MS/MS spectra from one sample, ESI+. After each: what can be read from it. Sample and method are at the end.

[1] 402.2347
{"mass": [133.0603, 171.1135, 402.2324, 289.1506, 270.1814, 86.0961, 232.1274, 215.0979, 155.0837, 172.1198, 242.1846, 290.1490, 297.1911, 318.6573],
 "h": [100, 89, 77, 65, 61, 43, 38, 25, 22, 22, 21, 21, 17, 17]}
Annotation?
Ion C17H32N5O6+, likely [M+H]+ of C17H31N5O6; structure open. Estimated probability 0.98. It comes off at 1.1 min.
Fragment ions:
- 402.2324: precursor
- 297.1911: C14H25N4O3+
- 290.1490: C15H20N3O3+
- 289.1506: C11H21N4O5+
- 270.1814: C13H24N3O3+
- 242.1846: C12H24N3O2+
- 232.1274: C9H18N3O4+
- 215.0979: C4H15N4O6+
- 171.1135: C8H15N2O2+
- 133.0603: C4H9N2O3+
- 86.0961: C5H12N+
Possible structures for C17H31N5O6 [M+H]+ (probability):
- 0.08 CCC(C)C(N)C(=O)NCC(=O)NC(C(=O)NC(CC(N)=O)C(=O)O)C(C)C (in silico)
- 0.06 CC(C)CC(N)C(=O)NCC(=O)NC(C(=O)NC(CC(N)=O)C(=O)O)C(C)C (in silico)
- 0.86 something else

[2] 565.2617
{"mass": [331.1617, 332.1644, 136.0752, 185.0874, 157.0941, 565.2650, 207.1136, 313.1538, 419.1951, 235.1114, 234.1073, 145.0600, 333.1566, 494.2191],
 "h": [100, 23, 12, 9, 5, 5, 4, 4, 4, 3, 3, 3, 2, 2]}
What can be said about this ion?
Ion C25H37N6O9+, likely [M+H]+ of C25H36N6O9; structure open. Likely class: Polypeptides. Estimated probability 0.98. It comes off at 1.2 min.
Fragment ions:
- 565.2650: precursor
- 313.1538: C18H21N2O3+
- 207.1136: C11H15N2O2+
- 136.0752: C8H10NO+
Possible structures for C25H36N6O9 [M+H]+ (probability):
- 0.10 CC(N)C(=O)NC(Cc1ccc(O)cc1)C(=O)N1CCCC1C(=O)NC(CO)C(=O)NCC(=O)NC(C)C(=O)O (in silico)
- 0.03 CC(NC(=O)CNC(=O)C(CO)NC(=O)C1CCCN1C(=O)C(C)NC(=O)C(N)Cc1ccc(O)cc1)C(=O)O (in silico)
- 0.87 something else

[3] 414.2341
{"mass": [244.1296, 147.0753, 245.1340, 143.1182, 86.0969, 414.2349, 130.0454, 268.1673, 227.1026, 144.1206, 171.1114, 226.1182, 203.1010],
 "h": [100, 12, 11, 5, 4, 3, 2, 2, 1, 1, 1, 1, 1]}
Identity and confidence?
Ion C18H32N5O6+, likely [M+H]+ of C18H31N5O6; structure open. Likely class: Polypeptides. Estimated probability 0.98. It comes off at 1.2 min.
Fragment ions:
- 414.2349: precursor
- 244.1296: C10H18N3O4+
- 147.0753: C5H11N2O3+
- 143.1182: C7H15N2O+
Possible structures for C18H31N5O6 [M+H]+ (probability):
- 0.11 CCC(C)C(NC(=O)CN)C(=O)N1CCCC1C(=O)NC(CCC(N)=O)C(=O)O (in silico)
- 0.05 CC(C)CC(NC(=O)CN)C(=O)N1CCCC1C(=O)NC(CCC(N)=O)C(=O)O (in silico)
- 0.84 something else

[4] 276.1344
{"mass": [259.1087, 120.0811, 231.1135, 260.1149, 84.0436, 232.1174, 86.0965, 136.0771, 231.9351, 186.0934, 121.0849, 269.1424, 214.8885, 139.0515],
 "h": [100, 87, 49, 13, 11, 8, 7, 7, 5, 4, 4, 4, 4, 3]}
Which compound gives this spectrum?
Ion formula C14H18N3O3+; adduct and structure open. Likely class: Carboxylic acids and derivatives. Estimated probability 1.00. It comes off at 1.3 min.
Fragment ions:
- 259.1087: C14H15N2O3+ loss of NH3
- 231.1135: C13H15N2O2+ loss of CH3NO
- 120.0811: C8H10N+
- 86.0965: C5H12N+
- 84.0436: C4H6NO+
Possible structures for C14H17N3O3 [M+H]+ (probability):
- 0.30 Cyclo(S-Phe-S-Gln), NC(=O)CCC1NC(=O)C(Cc2ccccc2)NC1=O
- 0.70 something else

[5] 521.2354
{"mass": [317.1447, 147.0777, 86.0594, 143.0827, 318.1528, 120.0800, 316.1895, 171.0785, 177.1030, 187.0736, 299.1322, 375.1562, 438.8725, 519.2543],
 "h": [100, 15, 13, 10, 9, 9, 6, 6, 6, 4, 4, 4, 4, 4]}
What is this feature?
Ion C23H33N6O8+, likely [M+H]+ of C23H32N6O8; structure open. Estimated probability 0.92. It comes off at 1.4 min.
Fragment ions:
- 317.1447: C12H21N4O6+
- 316.1895: C19H26NO3+
- 177.1030: C10H13N2O+
- 147.0777: C8H9N3+•
- 120.0800: C8H10N+
- 86.0594: C4H8NO+
Possible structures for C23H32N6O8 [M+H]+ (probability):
- 0.21 NCC(=O)NC(Cc1ccccc1)C(=O)N1CC(O)CC1C(=O)NCC(=O)NC(CCC(N)=O)C(=O)O (in silico)
- 0.79 something else

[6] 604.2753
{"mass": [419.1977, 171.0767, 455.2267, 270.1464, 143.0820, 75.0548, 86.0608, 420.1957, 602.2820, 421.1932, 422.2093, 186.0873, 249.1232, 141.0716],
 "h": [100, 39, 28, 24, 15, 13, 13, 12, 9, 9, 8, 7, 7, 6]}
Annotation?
Ion C24H42N7O9S+, likely [M+H]+ of C24H41N7O9S; structure open. Likely class: Carboxylic acids and derivatives. Estimated probability 0.92. It comes off at 1.4 min.
Fragment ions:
- 249.1232: C13H17N2O3+
- 186.0873: C7H12N3O3+
- 171.0767: C7H11N2O3+
- 143.0820: C6H11N2O2+
- 86.0608: C4H8NO+
- 75.0548: C2H7N2O+
Possible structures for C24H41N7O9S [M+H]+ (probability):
- 0.17 CSCCC(NC(=O)C(NC(=O)CNC(=O)C1CC(O)CN1C(=O)C(CCC(N)=O)NC(=O)CN)C(C)C)C(=O)O (in silico)
- 0.83 something else

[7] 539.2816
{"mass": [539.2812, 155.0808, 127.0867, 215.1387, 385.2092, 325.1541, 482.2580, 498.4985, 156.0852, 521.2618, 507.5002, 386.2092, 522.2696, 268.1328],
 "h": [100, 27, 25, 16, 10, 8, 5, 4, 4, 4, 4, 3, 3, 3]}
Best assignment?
Ion C24H39N6O8+, likely [M+H]+ of C24H38N6O8; structure open. Likely class: Polypeptides. Estimated probability 0.93. It comes off at 1.5 min.
Fragment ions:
- 539.2812: precursor
- 482.2580: C22H36N5O7+ loss of C2H3NO
- 386.2092: C21H28N3O4+
- 268.1328: C17H18NO2+
- 215.1387: C10H19N2O3+
- 155.0808: C7H11N2O2+
- 127.0867: C6H11N2O+
Possible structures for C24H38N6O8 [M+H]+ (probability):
- 0.20 CC(C)C(NC(=O)C1CCCN1C(=O)CNC(=O)C1CC(O)CN1C(=O)C1CCCN1C(=O)CN)C(=O)O (in silico)
- 0.80 something else

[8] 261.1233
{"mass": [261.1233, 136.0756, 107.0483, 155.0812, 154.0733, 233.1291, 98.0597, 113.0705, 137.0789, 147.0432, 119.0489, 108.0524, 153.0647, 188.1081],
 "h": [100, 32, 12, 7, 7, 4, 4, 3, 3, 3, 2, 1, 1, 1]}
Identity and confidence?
Level 3: C14H16N2O3 | [M+H]+ | cyclo(tyrosyl-prolyl) or isomer | c1cc(O)ccc1CC1N=C(O)C2CCCN2C1=O. Compound class: Carboxylic acids and derivatives. It comes off at 1.7 min.
Fragment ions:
- 261.1233: precursor
- 233.1291: C13H17N2O2+ loss of CO
- 155.0812: C7H11N2O2+
- 154.0733: C7H10N2O2+•
- 153.0647: C7H9N2O2+
- 147.0432: C9H7O2+
- 136.0756: C8H10NO+
- 119.0489: C8H7O+
- 113.0705: C5H9N2O+
- 107.0483: C7H7O+
- 98.0597: C5H8NO+

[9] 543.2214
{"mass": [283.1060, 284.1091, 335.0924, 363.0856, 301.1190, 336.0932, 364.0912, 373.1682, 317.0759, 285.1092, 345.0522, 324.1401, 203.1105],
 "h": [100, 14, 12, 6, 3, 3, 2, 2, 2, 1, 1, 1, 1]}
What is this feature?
Ion formula C28H32N4NaO6+; adduct and structure open. Likely class: Carboxylic acids and derivatives. Estimated probability 0.98. It comes off at 1.7 min.
Fragment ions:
- 335.0924: C20H15O5+

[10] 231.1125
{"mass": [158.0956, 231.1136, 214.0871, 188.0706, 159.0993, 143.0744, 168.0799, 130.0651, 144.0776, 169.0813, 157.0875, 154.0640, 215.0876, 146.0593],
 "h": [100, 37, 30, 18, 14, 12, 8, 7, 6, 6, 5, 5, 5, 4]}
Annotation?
C13H14N2O2, [M+H]+: Tetrahydroharman-3-carboxylic acid or an isomer (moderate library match). c1ccc2c3c([nH]c2c1)C(C)NC(C(=O)O)C3. Compound class: Alkaloids and derivatives > Harmala alkaloids. It comes off at 1.8 min.
Fragment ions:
- 231.1136: precursor
- 214.0871: C13H12NO2+ loss of NH3
- 188.0706: C11H10NO2+ loss of C2H5N
- 168.0799: C12H10N+ loss of CH5NO2
- 158.0956: C11H12N+ loss of C2H3NO2
- 154.0640: C11H8N+ loss of C2H7NO2
- 146.0593: C9H8NO+ loss of C4H7NO
- 130.0651: C9H8N+

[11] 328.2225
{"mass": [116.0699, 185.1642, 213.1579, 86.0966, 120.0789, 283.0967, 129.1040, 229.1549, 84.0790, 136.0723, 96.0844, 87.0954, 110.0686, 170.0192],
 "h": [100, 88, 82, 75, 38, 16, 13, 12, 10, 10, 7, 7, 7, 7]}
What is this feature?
Ion C16H30N3O4+, likely [M+H]+ of C16H29N3O4; structure open. Estimated probability 0.95. It comes off at 2.1 min.
Fragment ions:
- 229.1549: C11H21N2O3+ loss of C5H9NO
- 213.1579: C11H21N2O2+
- 185.1642: C10H21N2O+
- 116.0699: C5H10NO2+
- 86.0966: C5H12N+
Possible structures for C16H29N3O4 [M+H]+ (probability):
- 0.04 Val-Leu-Pro, CC(C)CC(NC(=O)C(N)C(C)C)C(=O)N1CCCC1C(=O)O
- 0.04 Leu-Val-Pro, CC(C)CC(N)C(=O)NC(C(=O)N1CCCC1C(=O)O)C(C)C
- 0.03 Val-Ile-Pro, CCC(C)C(NC(=O)C(N)C(C)C)C(=O)N1CCCC1C(=O)O
- 0.03 Ile-Val-Pro, CCC(C)C(N)C(=O)NC(C(=O)N1CCCC1C(=O)O)C(C)C
- 0.86 something else

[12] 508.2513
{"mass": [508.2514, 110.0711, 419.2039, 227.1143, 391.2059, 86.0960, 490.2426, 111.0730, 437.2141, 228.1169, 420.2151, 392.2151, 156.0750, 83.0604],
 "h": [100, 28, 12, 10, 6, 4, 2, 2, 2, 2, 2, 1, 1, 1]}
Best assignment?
Ion C22H34N7O7+, likely [M+H]+ of C22H33N7O7; structure open. Likely class: Polypeptides. Estimated probability 0.93. It comes off at 2.1 min.
Fragment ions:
- 508.2514: precursor
- 490.2426: C22H32N7O6+ loss of H2O
- 437.2141: C19H29N6O6+ loss of C3H5NO
- 419.2039: C19H27N6O5+ loss of C3H7NO2
- 391.2059: C18H27N6O4+
- 110.0711: C5H8N3+
- 86.0960: C5H12N+
Possible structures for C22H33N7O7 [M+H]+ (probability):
- 0.21 CCC(C)C(NC(=O)CNC(=O)C1CCC(=O)N1)C(=O)NC(Cc1cnc[nH]1)C(=O)NC(C)C(=O)O (in silico)
- 0.79 something else

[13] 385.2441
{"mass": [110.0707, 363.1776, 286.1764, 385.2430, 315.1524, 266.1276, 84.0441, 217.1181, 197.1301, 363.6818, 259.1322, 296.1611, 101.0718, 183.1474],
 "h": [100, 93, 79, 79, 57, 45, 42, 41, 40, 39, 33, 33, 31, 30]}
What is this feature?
Ion C18H33N4O5+, likely [M+H]+ of C18H32N4O5; structure open. Estimated probability 0.98. It comes off at 2.1 min.
Fragment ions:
- 385.2430: precursor
- 286.1764: C13H24N3O4+ loss of C5H9NO
- 259.1322: C16H19O3+
- 217.1181: C9H17N2O4+
- 183.1474: C10H19N2O+
- 110.0707: C5H8N3+
- 101.0718: C4H9N2O+
- 84.0441: C4H6NO+

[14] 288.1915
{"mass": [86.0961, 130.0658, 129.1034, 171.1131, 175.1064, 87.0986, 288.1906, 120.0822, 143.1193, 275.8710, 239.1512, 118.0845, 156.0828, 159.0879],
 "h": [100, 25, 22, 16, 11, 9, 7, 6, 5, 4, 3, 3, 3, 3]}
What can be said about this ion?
Ion C13H26N3O4+, likely [M+H]+ of C13H25N3O4; structure open. Estimated probability 0.95. It comes off at 2.2 min.
Fragment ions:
- 288.1906: precursor
- 175.1064: C7H15N2O3+
- 171.1131: C8H15N2O2+
- 130.0658: C9H8N+
- 86.0961: C5H12N+
Possible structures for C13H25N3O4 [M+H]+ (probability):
- 0.10 Gly-Val-Leu, CC(C)CC(NC(=O)C(NC(=O)CN)C(C)C)C(=O)O
- 0.08 Gly-Leu-Val, CC(C)CC(NC(=O)CN)C(=O)NC(C(=O)O)C(C)C
- 0.07 Leu-Gly-Val, CC(C)CC(N)C(=O)NCC(=O)NC(C(=O)O)C(C)C
- 0.06 Gly-Ile-Val, CCC(C)C(NC(=O)CN)C(=O)NC(C(=O)O)C(C)C
- 0.05 Gly-Val-Ile, CCC(C)C(NC(=O)C(NC(=O)CN)C(C)C)C(=O)O
- 0.64 something else

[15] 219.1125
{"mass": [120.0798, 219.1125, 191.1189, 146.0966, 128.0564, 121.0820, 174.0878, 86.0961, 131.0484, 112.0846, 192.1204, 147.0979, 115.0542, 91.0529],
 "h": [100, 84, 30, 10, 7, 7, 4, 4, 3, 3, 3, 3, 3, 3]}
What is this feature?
Ion formula C12H15N2O2+; adduct and structure open. Likely class: Carboxylic acids and derivatives. Estimated probability 1.00. It comes off at 2.3 min.
Fragment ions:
- 219.1125: precursor
- 146.0966: C10H12N+ loss of C2H3NO2
- 120.0798: C8H10N+ loss of C4H5NO2
Possible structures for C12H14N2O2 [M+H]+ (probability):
- 0.46 Cyclo(L-Phe-Ala), CC1NC(=O)C(Cc2ccccc2)NC1=O
- 0.54 something else

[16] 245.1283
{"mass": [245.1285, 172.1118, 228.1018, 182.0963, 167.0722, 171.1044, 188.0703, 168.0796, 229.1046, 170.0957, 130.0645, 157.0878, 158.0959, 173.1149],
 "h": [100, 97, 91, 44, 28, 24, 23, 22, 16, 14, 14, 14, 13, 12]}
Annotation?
Ion formula C14H17N2O2+; adduct and structure open. Estimated probability 1.00. It comes off at 2.3 min.
Fragment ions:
- 245.1285: precursor
- 228.1018: C14H14NO2+ loss of NH3
- 188.0703: C11H10NO2+ loss of C3H7N
- 182.0963: C13H12N+ loss of CH5NO2
- 172.1118: C12H14N+ loss of C2H3NO2
- 171.1044: C12H13N+•
- 170.0957: C12H12N+ loss of C2H5NO2
- 168.0796: C12H10N+ loss of C2H7NO2
- 167.0722: C12H9N+•
- 158.0959: C11H12N+ loss of C3H5NO2
- 157.0878: C11H11N+•
- 130.0645: C9H8N+

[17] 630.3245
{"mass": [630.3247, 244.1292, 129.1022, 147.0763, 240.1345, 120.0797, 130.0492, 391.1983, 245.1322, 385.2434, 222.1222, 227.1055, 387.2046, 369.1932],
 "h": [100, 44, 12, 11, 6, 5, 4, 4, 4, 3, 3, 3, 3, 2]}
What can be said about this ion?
Ion C30H44N7O8+, likely [M+H]+ of C30H43N7O8; structure open. Likely class: Polypeptides. Estimated probability 0.94. It comes off at 2.4 min.
Fragment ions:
- 630.3247: precursor
- 387.2046: C25H27N2O2+
- 385.2434: C18H33N4O5+
- 369.1932: C20H25N4O3+
- 240.1345: C11H18N3O3+
- 227.1055: C15H15O2+
- 222.1222: C11H16N3O2+
- 147.0763: C5H11N2O3+
- 130.0492: C5H8NO3+
- 129.1022: C6H13N2O+
- 120.0797: C8H10N+
Possible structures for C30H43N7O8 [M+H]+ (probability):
- 0.23 NCCCCC(NC(=O)C1CCC(=O)N1)C(=O)NC(Cc1ccccc1)C(=O)N1CCCC1C(=O)NC(CCC(N)=O)C(=O)O (in silico)
- 0.77 something else

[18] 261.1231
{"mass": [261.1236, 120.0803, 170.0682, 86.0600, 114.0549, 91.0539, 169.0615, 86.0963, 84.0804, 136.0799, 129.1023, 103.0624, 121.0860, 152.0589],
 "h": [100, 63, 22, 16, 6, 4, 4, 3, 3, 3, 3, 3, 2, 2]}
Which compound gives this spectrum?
Level 3: C14H16N2O3 | [M+H]+ | cyclo(Phe-4-Hyp) or isomer | N12CC(O)CC1C(=O)NC(Cc1ccccc1)C2=O. It comes off at 2.4 min.
Fragment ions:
- 261.1236: precursor
- 170.0682: C7H10N2O3+•
- 120.0803: C8H10N+
- 114.0549: C5H8NO2+

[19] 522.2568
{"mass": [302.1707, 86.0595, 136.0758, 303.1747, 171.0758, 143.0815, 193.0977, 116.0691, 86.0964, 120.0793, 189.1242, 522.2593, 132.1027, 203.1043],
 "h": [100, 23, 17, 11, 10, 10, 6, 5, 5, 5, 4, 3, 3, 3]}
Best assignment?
Ion C24H36N5O8+, likely [M+H]+ of C24H35N5O8; structure open. Likely class: Carboxylic acids and derivatives. Estimated probability 0.93. It comes off at 2.4 min.
Fragment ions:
- 522.2593: precursor
- 302.1707: C13H24N3O5+
- 193.0977: C10H13N2O2+
- 171.0758: C7H11N2O3+
- 143.0815: C6H11N2O2+
- 136.0758: C8H10NO+
- 120.0793: C8H10N+
- 86.0964: C5H12N+
- 86.0595: C4H8NO+

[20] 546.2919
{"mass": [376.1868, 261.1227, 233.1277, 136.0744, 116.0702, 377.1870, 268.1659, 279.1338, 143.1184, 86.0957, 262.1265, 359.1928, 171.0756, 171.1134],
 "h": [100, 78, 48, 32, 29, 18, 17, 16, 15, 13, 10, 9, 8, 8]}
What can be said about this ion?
Ion C27H40N5O7+, likely [M+H]+ of C27H39N5O7; structure open. Likely class: Polypeptides. Estimated probability 0.98. It comes off at 2.4 min.
Fragment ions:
- 377.1870: C14H27N5O7+•
- 279.1338: C14H19N2O4+
- 268.1659: C13H22N3O3+
- 261.1227: C14H17N2O3+
- 233.1277: C13H17N2O2+
- 171.1134: C8H15N2O2+
- 171.0756: C7H11N2O3+
- 143.1184: C7H15N2O+
- 136.0744: C8H10NO+
- 116.0702: C5H10NO2+
- 86.0957: C5H12N+
Possible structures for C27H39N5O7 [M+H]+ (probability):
- 0.09 CC(N)C(=O)NC(C(=O)N1CCCC1C(=O)NC(Cc1ccc(O)cc1)C(=O)N1CCCC1C(=O)O)C(C)C
- 0.03 CCC(C)C(NC(=O)CN)C(=O)N1CCCC1C(=O)NC(Cc1ccc(O)cc1)C(=O)N1CCCC1C(=O)O (in silico)
- 0.88 something else

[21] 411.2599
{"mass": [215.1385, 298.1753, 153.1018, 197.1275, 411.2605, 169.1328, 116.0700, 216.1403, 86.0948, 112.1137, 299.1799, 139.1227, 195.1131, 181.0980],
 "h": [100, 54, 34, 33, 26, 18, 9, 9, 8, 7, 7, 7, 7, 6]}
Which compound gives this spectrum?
Ion C20H35N4O5+, likely [M+H]+ of C20H34N4O5; structure open. Estimated probability 0.92. It comes off at 2.4 min.
Fragment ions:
- 411.2605: precursor
- 298.1753: C14H24N3O4+
- 215.1385: C10H19N2O3+
- 197.1275: C10H17N2O2+
- 195.1131: C10H15N2O2+
- 181.0980: C9H13N2O2+
- 169.1328: C9H17N2O+
- 153.1018: C8H13N2O+
- 139.1227: C8H15N2+
- 116.0700: C5H10NO2+

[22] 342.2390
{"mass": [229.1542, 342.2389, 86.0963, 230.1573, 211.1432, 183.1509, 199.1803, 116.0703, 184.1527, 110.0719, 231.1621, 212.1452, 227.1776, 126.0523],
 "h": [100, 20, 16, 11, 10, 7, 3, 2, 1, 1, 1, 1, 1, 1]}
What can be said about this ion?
Neutral formula C17H31N3O4 ([M+H]+); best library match diprotin A, SMILES CCC(C)C(N)C(=O)N1CCCC1C(=O)NC(C(=O)O)C(C)CC. Isomers are not excluded. It comes off at 2.5 min.
Fragment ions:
- 342.2389: precursor
- 229.1542: C11H21N2O3+
- 211.1432: C11H19N2O2+
- 86.0963: C5H12N+

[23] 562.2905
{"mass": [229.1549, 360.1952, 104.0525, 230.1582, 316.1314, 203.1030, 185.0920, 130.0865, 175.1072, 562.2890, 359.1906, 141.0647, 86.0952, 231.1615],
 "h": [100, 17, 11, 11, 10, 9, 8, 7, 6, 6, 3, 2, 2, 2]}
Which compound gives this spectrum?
Ion C24H44N5O8S+, likely [M+H]+ of C24H43N5O8S; structure open. Estimated probability 0.91. It comes off at 2.5 min.
Fragment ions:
- 562.2890: precursor
- 360.1952: C16H30N3O4S+
- 316.1314: C13H22N3O4S+
- 229.1549: C11H21N2O3+
- 203.1030: C8H15N2O4+
- 185.0920: C8H13N2O3+
- 175.1072: C7H15N2O3+
- 130.0865: C6H12NO2+
- 104.0525: C4H10NS+

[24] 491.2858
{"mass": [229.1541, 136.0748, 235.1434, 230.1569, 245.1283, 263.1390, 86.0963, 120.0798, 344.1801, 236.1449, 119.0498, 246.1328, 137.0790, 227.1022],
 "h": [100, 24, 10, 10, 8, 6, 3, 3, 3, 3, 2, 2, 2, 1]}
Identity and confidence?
Ion C25H39N4O6+, likely [M+H]+ of C25H38N4O6; structure open. Likely class: Carboxylic acids and derivatives. Estimated probability 0.98. It comes off at 2.5 min.
Fragment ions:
- 263.1390: C14H19N2O3+
- 245.1283: C14H17N2O2+
- 235.1434: C13H19N2O2+
- 229.1541: C11H21N2O3+
- 136.0748: C8H10NO+
Possible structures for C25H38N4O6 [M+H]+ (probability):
- 0.46 tyrosyl-l-valyl-l-prolyl-l-leucine, CC(C)CC(NC(=O)C1CCCN1C(=O)C(NC(=O)C(N)Cc1ccc(O)cc1)C(C)C)C(=O)O
- 0.09 CCC(C)C(NC(=O)C1CCCN1C(=O)C(NC(=O)C(N)Cc1ccc(O)cc1)C(C)C)C(=O)O (in silico)
- 0.45 something else

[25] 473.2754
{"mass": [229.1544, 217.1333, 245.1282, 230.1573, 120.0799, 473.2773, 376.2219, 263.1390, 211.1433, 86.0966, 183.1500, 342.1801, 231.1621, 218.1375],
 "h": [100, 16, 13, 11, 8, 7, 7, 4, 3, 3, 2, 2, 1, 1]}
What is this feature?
Ion C25H37N4O5+, likely [M+H]+ of C25H36N4O5; structure open. Likely class: Polypeptides. Estimated probability 1.00. It comes off at 2.7 min.
Fragment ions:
- 473.2773: precursor
- 376.2219: C20H30N3O4+ loss of C5H7NO
- 245.1282: C14H17N2O2+
- 229.1544: C11H21N2O3+
- 217.1333: C13H17N2O+
- 120.0799: C8H10N+
Possible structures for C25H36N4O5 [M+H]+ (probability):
- 0.19 CCC(C)C(NC(=O)C1CCCN1C(=O)C(Cc1ccccc1)NC(=O)C1CCCN1)C(=O)O (in silico)
- 0.03 CC(C)CC(NC(=O)C1CCCN1C(=O)C(Cc1ccccc1)NC(=O)C1CCCN1)C(=O)O (in silico)
- 0.78 something else

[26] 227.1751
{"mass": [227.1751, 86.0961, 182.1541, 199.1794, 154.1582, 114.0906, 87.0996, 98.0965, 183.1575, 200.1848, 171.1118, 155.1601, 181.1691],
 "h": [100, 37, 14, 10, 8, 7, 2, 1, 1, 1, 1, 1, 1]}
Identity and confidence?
Ion formula C12H23N2O2+; adduct and structure open. Likely class: Carboxylic acids and derivatives. Estimated probability 1.00. It comes off at 2.8 min.
Fragment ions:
- 227.1751: precursor
- 199.1794: C11H23N2O+ loss of CO
- 182.1541: C11H20NO+ loss of CH3NO
- 154.1582: C10H20N+ loss of C2H3NO2
- 114.0906: C6H12NO+
- 98.0965: C6H12N+
- 86.0961: C5H12N+

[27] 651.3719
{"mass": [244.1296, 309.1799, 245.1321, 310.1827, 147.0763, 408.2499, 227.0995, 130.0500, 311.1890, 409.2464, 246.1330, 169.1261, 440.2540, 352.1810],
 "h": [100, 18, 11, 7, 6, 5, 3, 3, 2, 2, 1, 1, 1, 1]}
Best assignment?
Ion C31H51N6O9+, likely [M+H]+ of C31H50N6O9; structure open. Estimated probability 0.92. It comes off at 3.0 min.
Fragment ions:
- 147.0763: C5H11N2O3+

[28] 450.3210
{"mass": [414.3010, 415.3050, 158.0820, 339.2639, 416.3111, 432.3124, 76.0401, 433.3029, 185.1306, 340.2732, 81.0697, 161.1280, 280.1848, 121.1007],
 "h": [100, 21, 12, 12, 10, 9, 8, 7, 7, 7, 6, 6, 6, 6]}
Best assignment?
Glycoursodeoxycholic acid, CC(CCC(=O)NCC(=O)O)C1CCC2C3C(O)CC4CC(O)CCC4(C)C3CCC12C or a close isomer (C26H43NO5, [M+H]+). Likely class: Steroids and steroid derivatives. Estimated probability 0.91. It comes off at 3.2 min.
Fragment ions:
- 432.3124: C26H42NO4+ loss of H2O
- 414.3010: C26H40NO3+ loss of 2 H2O
- 185.1306: C14H17+
- 121.1007: C9H13+
- 81.0697: C6H9+
- 76.0401: C2H6NO2+

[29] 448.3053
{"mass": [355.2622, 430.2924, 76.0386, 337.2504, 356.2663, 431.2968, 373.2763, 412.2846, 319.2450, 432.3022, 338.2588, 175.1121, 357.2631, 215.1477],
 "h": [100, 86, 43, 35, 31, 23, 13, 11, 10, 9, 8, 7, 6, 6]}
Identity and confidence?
Ion C26H42NO5+, likely [M+H]+ of C26H41NO5; structure open. Likely class: Steroids and steroid derivatives. Estimated probability 0.94. It comes off at 3.4 min.
Fragment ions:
- 430.2924: C26H40NO4+ loss of H2O
- 412.2846: C26H38NO3+ loss of 2 H2O
- 357.2631: C20H37O5+ loss of C6H5N
- 355.2622: C24H35O2+ loss of C2H7NO3
- 337.2504: C24H33O+
- 319.2450: C17H35O5+
- 175.1121: C12H15O+
- 76.0386: C2H6NO2+
Possible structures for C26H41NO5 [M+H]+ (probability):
- 0.13 7-oxo-glycolithocholate, CC(CCC(=O)NCC(=O)O)C1CCC2C3C(=O)CC4CC(O)CCC4(C)C3CCC12C
- 0.04 CC(CCC(=O)NCC(=O)O)C1CCC2C3CC(=O)C4CC(O)CCC4(C)C3CCC12C (in silico)
- 0.83 something else

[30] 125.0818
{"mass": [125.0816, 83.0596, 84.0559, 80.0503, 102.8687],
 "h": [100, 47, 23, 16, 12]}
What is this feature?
Ion formula C5H9N4+; adduct and structure open. Estimated probability 1.00. It comes off at 7.1 min.
Fragment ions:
- 125.0816: precursor
- 84.0559: C3H6N3+ loss of C2H3N
- 83.0596: C4H7N2+ loss of CH2N2

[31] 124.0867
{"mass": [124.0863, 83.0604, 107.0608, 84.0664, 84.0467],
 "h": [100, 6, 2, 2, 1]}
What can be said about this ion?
Ion formula C6H10N3+; adduct and structure open. Estimated probability 1.00. It comes off at 7.8 min.
Fragment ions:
- 124.0863: precursor
- 107.0608: C6H7N2+ loss of NH3
- 83.0604: C4H7N2+ loss of C2H3N

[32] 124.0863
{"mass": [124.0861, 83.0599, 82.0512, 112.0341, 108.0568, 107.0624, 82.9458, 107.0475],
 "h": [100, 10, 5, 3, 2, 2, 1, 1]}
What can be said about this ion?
Ion formula C6H10N3+; adduct and structure open. Estimated probability 0.97. It comes off at 8.4 min.
Fragment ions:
- 124.0861: precursor
- 83.0599: C4H7N2+ loss of C2H3N

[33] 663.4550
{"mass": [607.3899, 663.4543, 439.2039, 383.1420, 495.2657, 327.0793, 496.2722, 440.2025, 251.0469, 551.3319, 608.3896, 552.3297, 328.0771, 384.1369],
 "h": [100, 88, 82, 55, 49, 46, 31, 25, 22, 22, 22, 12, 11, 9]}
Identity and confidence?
Formula C42H63O4P, ion [M+H]+. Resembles Tris(2,4-di-tert-butylphenyl)phosphate (c1(C(C)(C)C)ccc(OP(=O)(Oc2ccc(C(C)(C)C)cc2C(C)(C)C)Oc2ccc(C(C)(C)C)cc2C(C)(C)C)c(C(C)(C)C)c1) but not peak for peak; possibly an isomer. Class: Organic acids and derivatives > Organic phosphoric acids and derivatives. It comes off at 9.6 min.
Fragment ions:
- 663.4543: precursor
- 607.3899: C38H56O4P+ loss of C4H8
- 496.2722: C30H41O4P+•
- 495.2657: C30H40O4P+
- 439.2039: C26H32O4P+
- 383.1420: C22H24O4P+

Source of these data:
Source given for the study: Homo sapiens
Instrument: maXis
Extract: SPE, 100% methanol elution
Medium: brain heart infusion broth
Setting: anaerobic
Strain: Propionibacterium acnes HL036PA3
Material: culture supernatant
Method: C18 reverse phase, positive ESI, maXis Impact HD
Project: HMP cultures full set
